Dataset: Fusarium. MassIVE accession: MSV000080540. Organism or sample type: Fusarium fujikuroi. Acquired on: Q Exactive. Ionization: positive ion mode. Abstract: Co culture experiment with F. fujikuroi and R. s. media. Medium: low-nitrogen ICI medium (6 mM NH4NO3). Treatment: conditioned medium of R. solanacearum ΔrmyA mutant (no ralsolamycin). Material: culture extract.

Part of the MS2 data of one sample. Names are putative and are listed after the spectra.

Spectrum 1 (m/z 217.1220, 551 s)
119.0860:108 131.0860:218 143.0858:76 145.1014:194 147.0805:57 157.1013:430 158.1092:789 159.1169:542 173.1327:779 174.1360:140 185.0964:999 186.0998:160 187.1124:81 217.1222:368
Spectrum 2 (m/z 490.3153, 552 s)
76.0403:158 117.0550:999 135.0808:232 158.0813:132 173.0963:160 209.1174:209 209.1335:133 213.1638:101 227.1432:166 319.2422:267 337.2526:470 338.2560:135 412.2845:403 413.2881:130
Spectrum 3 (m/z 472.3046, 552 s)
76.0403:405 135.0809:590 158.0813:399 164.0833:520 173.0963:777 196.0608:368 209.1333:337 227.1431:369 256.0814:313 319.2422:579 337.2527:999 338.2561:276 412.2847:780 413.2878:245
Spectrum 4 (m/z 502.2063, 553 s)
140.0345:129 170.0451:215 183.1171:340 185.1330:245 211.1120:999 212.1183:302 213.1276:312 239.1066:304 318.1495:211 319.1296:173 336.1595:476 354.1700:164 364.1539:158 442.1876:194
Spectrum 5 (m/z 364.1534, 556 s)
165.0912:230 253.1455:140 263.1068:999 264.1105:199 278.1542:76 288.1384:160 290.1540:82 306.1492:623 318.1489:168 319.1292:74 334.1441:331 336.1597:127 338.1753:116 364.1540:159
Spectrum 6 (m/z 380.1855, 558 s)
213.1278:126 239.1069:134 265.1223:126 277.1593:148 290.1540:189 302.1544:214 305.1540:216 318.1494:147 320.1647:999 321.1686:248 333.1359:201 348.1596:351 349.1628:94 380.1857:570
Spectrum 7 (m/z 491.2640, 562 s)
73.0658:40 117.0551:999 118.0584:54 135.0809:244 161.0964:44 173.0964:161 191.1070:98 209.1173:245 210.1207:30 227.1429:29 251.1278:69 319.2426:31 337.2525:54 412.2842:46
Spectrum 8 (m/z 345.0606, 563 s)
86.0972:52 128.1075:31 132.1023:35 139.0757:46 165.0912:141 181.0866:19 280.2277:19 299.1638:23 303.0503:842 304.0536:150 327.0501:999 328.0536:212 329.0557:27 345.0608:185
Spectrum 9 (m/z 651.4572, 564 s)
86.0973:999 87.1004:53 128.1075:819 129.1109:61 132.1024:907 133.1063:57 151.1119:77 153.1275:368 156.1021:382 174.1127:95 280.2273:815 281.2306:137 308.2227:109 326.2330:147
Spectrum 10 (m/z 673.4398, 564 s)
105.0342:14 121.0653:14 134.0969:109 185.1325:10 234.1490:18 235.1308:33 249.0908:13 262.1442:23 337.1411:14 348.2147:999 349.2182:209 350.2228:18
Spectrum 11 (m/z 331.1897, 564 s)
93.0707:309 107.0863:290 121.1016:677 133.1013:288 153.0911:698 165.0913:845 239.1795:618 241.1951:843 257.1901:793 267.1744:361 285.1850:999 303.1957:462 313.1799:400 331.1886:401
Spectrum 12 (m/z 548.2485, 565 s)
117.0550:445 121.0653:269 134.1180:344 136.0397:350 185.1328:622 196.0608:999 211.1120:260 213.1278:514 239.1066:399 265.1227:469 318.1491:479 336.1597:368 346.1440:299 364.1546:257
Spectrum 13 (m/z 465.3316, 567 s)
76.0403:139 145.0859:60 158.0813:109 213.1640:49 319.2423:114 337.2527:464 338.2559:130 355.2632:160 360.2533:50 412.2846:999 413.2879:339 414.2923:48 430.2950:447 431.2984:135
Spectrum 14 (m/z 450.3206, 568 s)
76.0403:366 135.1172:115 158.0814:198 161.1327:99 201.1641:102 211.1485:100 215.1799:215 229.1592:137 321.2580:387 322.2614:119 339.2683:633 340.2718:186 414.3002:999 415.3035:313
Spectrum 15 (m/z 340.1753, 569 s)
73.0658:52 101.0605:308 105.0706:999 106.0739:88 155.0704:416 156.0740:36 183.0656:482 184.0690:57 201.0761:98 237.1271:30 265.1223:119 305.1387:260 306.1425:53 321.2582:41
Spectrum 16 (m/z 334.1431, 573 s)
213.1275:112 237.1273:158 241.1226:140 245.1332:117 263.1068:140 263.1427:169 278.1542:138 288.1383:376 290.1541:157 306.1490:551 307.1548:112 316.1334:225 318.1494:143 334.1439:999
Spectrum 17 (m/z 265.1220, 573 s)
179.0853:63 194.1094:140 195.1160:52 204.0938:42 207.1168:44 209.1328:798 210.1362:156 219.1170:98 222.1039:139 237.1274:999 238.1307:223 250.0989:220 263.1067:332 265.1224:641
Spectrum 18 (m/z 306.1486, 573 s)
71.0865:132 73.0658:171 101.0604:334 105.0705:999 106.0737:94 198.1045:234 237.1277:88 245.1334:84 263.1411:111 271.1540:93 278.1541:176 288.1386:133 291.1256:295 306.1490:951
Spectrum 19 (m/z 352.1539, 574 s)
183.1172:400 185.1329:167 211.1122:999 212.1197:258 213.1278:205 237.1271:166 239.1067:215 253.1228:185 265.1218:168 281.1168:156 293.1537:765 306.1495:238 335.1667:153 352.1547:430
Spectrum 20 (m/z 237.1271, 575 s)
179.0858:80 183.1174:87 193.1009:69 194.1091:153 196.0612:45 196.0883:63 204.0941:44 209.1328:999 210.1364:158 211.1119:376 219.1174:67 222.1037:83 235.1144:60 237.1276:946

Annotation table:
1 (217.1220): Composition C14H17O2+; not identified further.
Peaks:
  119.0860 = C9H11+
  131.0860 = C10H11+
  143.0858 = C11H11+
  145.1014 = C11H13+
  147.0805 = C10H11O+
  157.1013 = C12H13+
  158.1092 = C12H14+•
  159.1169 = C12H15+
  173.1327 = C13H17+
  185.0964 = C13H13O+
  187.1124 = C13H15O+
  217.1222 = precursor
2 (490.3153): Composition C28H44NO6+; not identified further. Estimated probability 0.97.
Peaks:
  76.0403 = C2H6NO2+
  117.0550 = C5H9O3+
  135.0808 = C9H11O+
  158.0813 = C7H12NO3+
  173.0963 = C12H13O+
  209.1174 = C12H17O3+
  209.1335 = C16H17+
  213.1638 = C16H21+
  227.1432 = C16H19O+
  337.2526 = C24H33O+
  412.2845 = C26H38NO3+
3 (472.3046): Likely formula C28H45NO7 ([M+H-2H2O]+, ion C28H42NO5+). Likely class: Steroids and steroid derivatives. Estimated probability 0.82.
Peaks:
  76.0403 = C2H6NO2+
  135.0809 = C9H11O+
  158.0813 = C7H12NO3+
  164.0833 = C10H12O2+•
  173.0963 = C12H13O+
  196.0608 = C9H10NO4+
  209.1333 = C16H17+
  227.1431 = C16H19O+
  319.2422 = C24H31+
  337.2527 = C24H33O+
  412.2847 = C26H38NO3+
4 (502.2063): Likely formula C26H31NO9 ([M+H]+, ion C26H32NO9+). Estimated probability 0.95.
Peaks:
  140.0345 = C6H6NO3+
  170.0451 = C7H8NO4+
  183.1171 = C14H15+
  185.1330 = C14H17+
  211.1120 = C15H15O+
  213.1276 = C15H17O+
  239.1066 = C16H15O2+
  318.1495 = C21H20NO2+
  336.1595 = C21H22NO3+
  354.1700 = C21H24NO4+
  364.1539 = C19H24O7+•
  442.1876 = C24H28NO7+
5 (364.1534): Composition C22H22NO4+; not identified further. Estimated probability 0.94.
Peaks:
  165.0912 = C10H13O2+
  263.1068 = C18H15O2+
  278.1542 = C19H20NO+
  288.1384 = C20H18NO+
  290.1540 = C20H20NO+
  306.1492 = C20H20NO2+
  318.1489 = C21H20NO2+
  334.1441 = C21H20NO3+
  336.1597 = C21H22NO3+
  364.1540 = precursor
6 (380.1855): Tentative composition C23H26NO4+.
Peaks:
  213.1278 = C15H17O+
  239.1069 = C16H15O2+
  265.1223 = C18H17O2+
  277.1593 = C20H21O+
  290.1540 = C20H20NO+
  302.1544 = C21H20NO+
  305.1540 = C21H21O2+
  318.1494 = C21H20NO2+
  320.1647 = C21H22NO2+
  333.1359 = C21H19NO3+•
  348.1596 = C22H22NO3+
  380.1857 = precursor
7 (491.2640): Likely formula C27H38O8 ([M+H]+, ion C27H39O8+). Estimated probability 0.99.
Peaks:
  73.0658 = C4H9O+
  117.0551 = C5H9O3+
  135.0809 = C9H11O+
  161.0964 = C11H13O+
  173.0964 = C12H13O+
  191.1070 = C12H15O2+
  209.1173 = C12H17O3+
  251.1278 = C14H19O4+
  337.2525 = C24H33O+
8 (345.0606): Likely formula C17H12O8 ([M+H]+, ion C17H13O8+).
Peaks:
  303.0503 = C15H11O7+
  327.0501 = C17H11O7+
  345.0608 = precursor
9 (651.4572): Composition C36H63N2O8+; not identified further.
Peaks:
  86.0973 = C5H12N+
  128.1075 = C7H14NO+
  132.1024 = C6H14NO2+
  151.1119 = C10H15O+
  153.1275 = C10H17O+
  156.1021 = C8H14NO2+
  174.1127 = C8H16NO3+
  280.2273 = C17H30NO2+
  308.2227 = C18H30NO3+
  326.2330 = C18H32NO4+
Chance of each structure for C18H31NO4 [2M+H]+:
  N-<9,10-dihydrojasmonoyl>-(S)-isoleucine, CCCCCC1C(=O)CCC1CC(=O)NC(C(=O)O)C(C)CC 0.26
  other 0.74
10 (673.4398): Composition C36H62N2NaO8+; not identified further. Another ion of the same compound would help confirm this.
Peaks:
  134.0969 = C9H12N+
  348.2147 = C18H31NNaO4+
11 (331.1897): The ion is best explained as C20H27O4+.
Peaks:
  93.0707 = C7H9+
  107.0863 = C8H11+
  121.1016 = C9H13+
  133.1013 = C10H13+
  153.0911 = C9H13O2+
  165.0913 = C10H13O2+
  239.1795 = C18H23+
  241.1951 = C18H25+
  257.1901 = C18H25O+
  267.1744 = C19H23O+
  285.1850 = C19H25O2+
  303.1957 = C19H27O3+
  313.1799 = C20H25O3+
  331.1886 = precursor
12 (548.2485): Likely formula C28H37NO10 ([M+H]+, ion C28H38NO10+).
Peaks:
  117.0550 = C5H9O3+
  121.0653 = C8H9O+
  134.1180 = C6H16NO2+
  136.0397 = C7H6NO2+
  185.1328 = C14H17+
  196.0608 = C9H10NO4+
  211.1120 = C15H15O+
  213.1278 = C15H17O+
  239.1066 = C16H15O2+
  265.1227 = C18H17O2+
  336.1597 = C21H22NO3+
  364.1546 = C19H24O7+•
13 (465.3316): Likely formula C26H41NO5 ([M+NH4]+, ion C26H45N2O5+). Likely class: Steroids and steroid derivatives.
Peaks:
  76.0403 = C2H6NO2+
  145.0859 = C7H13O3+
  158.0813 = C7H12NO3+
  213.1640 = C16H21+
  319.2423 = C24H31+
  337.2527 = C24H33O+
  355.2632 = C24H35O2+
  360.2533 = C22H34NO3+
  412.2846 = C26H38NO3+
  430.2950 = C26H40NO4+
Chance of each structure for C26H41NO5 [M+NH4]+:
  CC(CCC(=O)NCC(=O)O)C1CCC2C3CCC4CC(=O)CCC4(C)C3CC(O)C12C (in silico) 0.12
  other 0.88
14 (450.3206): Composition C26H44NO5+; not identified further. Likely class: Steroids and steroid derivatives. May be an in-source fragment.
Peaks:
  76.0403 = C2H6NO2+
  135.1172 = C10H15+
  158.0814 = C7H12NO3+
  161.1327 = C12H17+
  201.1641 = C15H21+
  211.1485 = C16H19+
  215.1799 = C16H23+
  229.1592 = C16H21O+
  321.2580 = C24H33+
  339.2683 = C24H35O+
  414.3002 = C26H40NO3+
15 (340.1753): Likely formula C17H22O6 ([M+NH4]+, ion C17H26NO6+).
Peaks:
  73.0658 = C4H9O+
  101.0605 = C5H9O2+
  105.0706 = C8H9+
  155.0704 = C8H11O3+
  183.0656 = C9H11O4+
  201.0761 = C9H13O5+
  305.1387 = C17H21O5+
16 (334.1431): Composition C21H20NO3+; not identified further.
Peaks:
  213.1275 = C15H17O+
  237.1273 = C17H17O+
  241.1226 = C16H17O2+
  245.1332 = C19H17+
  263.1068 = C18H15O2+
  278.1542 = C19H20NO+
  288.1383 = C20H18NO+
  290.1541 = C20H20NO+
  306.1490 = C20H20NO2+
  316.1334 = C21H18NO2+
  334.1439 = precursor
17 (265.1220): Composition C18H17O2+; not identified further. Estimated probability 0.98.
Peaks:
  179.0853 = C14H11+
  194.1094 = C15H14+•
  207.1168 = C16H15+
  209.1328 = C16H17+
  219.1170 = C17H15+
  222.1039 = C16H14O+•
  237.1274 = C17H17O+
  250.0989 = C17H14O2+•
  265.1224 = precursor
18 (306.1486): Tentative composition C20H20NO2+.
Peaks:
  71.0865 = C5H11+
  73.0658 = C4H9O+
  101.0604 = C5H9O2+
  105.0705 = C8H9+
  198.1045 = C14H14O+•
  237.1277 = C17H17O+
  245.1334 = C19H17+
  278.1541 = C19H20NO+
  288.1386 = C20H18NO+
  291.1256 = C19H17NO2+•
  306.1490 = precursor
19 (352.1539): Composition C21H22NO4+; not identified further. Estimated probability 0.99.
Peaks:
  183.1172 = C14H15+
  185.1329 = C14H17+
  211.1122 = C15H15O+
  212.1197 = C15H16O+•
  213.1278 = C15H17O+
  239.1067 = C16H15O2+
  253.1228 = C17H17O2+
  293.1537 = C20H21O2+
  306.1495 = C20H20NO2+
  352.1547 = precursor
20 (237.1271): Tentative composition C17H17O+.
Peaks:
  179.0858 = C14H11+
  183.1174 = C14H15+
  193.1009 = C15H13+
  194.1091 = C15H14+•
  209.1328 = C16H17+
  211.1119 = C15H15O+
  219.1174 = C17H15+
  237.1276 = precursor
